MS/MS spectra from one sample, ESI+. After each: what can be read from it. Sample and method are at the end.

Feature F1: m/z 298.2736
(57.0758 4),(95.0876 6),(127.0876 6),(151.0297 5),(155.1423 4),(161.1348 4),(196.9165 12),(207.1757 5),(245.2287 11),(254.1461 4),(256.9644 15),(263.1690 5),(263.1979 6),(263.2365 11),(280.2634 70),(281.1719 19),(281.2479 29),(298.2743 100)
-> The ion is C18H36NO2+. RT = 73 s.
Peaks:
  298.2743 = C18H36NO2+ (precursor)
  281.2479 = C18H33O2+ (NH3 lost)
  280.2634 = C18H34NO+ (H2O lost)
  263.2365 = C18H31O+ (H2O + NH3 lost)
  155.1423 = C10H19O+ (C8H17NO lost)

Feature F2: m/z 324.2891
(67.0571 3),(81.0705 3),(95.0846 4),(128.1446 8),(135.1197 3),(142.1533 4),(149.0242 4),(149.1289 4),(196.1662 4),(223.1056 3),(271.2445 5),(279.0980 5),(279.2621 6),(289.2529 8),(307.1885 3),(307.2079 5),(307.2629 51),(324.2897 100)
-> The ion is C20H38NO2+. RT = 78 s.
Peaks:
  324.2897 = C20H38NO2+ (precursor)
  307.2629 = C20H35O2+ (NH3 lost)
  289.2529 = C20H33O+ (H2O + NH3 lost)
  95.0846 = C7H11+
  81.0705 = C6H9+

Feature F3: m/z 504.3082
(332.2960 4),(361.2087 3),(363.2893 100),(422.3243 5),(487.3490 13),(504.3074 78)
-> Level 3: LPE 20:3 | C25H46NO7P | [M+H]+. RT = 87 s.
Peaks:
  504.3074 = C25H47NO7P+ (precursor)
  422.3243 = C25H44NO4+ (H3O3P lost)
  363.2893 = C23H39O3+ (C2H8NO4P lost)
  332.2960 = C22H38NO+ (C3H9O6P lost)

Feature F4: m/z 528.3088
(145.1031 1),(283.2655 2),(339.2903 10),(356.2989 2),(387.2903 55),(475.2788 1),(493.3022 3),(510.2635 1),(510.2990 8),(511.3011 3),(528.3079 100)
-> Level 3: LPE 22:5 | C27H46NO7P | [M+H]+. The chain is known only by its carbons and double bonds. RT = 87 s.
Peaks:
  528.3079 = C27H47NO7P+ (precursor)
  510.2990 = C27H45NO6P+ (H2O lost)
  387.2903 = C25H39O3+ (C2H8NO4P lost)
  339.2903 = C21H39O3+ (C6H8NO4P lost)

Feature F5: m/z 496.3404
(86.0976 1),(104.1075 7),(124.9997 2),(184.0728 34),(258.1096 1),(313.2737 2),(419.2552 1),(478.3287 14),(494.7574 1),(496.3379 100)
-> Lipid: LPC 16:0 (C24H50NO7P, [M+H]+). RT = 92 s.
Peaks:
  496.3379 = C24H51NO7P+ (precursor)
  478.3287 = C24H49NO6P+ (H2O lost)
  313.2737 = C19H37O3+ (C5H14NO4P lost)
  184.0728 = C5H15NO4P+
  124.9997 = C2H6O4P+
  104.1075 = C5H14NO+

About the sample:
Organism or sample type: Homo sapiens
This injection: strain: GSC 8-11; genotype: ACADM knockdown (shACADM6); material: cultured cells
Data set: Metabolomics Workbench ST000819 - GNPS - Looking for changes in lipid levels with knock out of ACADM (shACADM) (part II)
Accession: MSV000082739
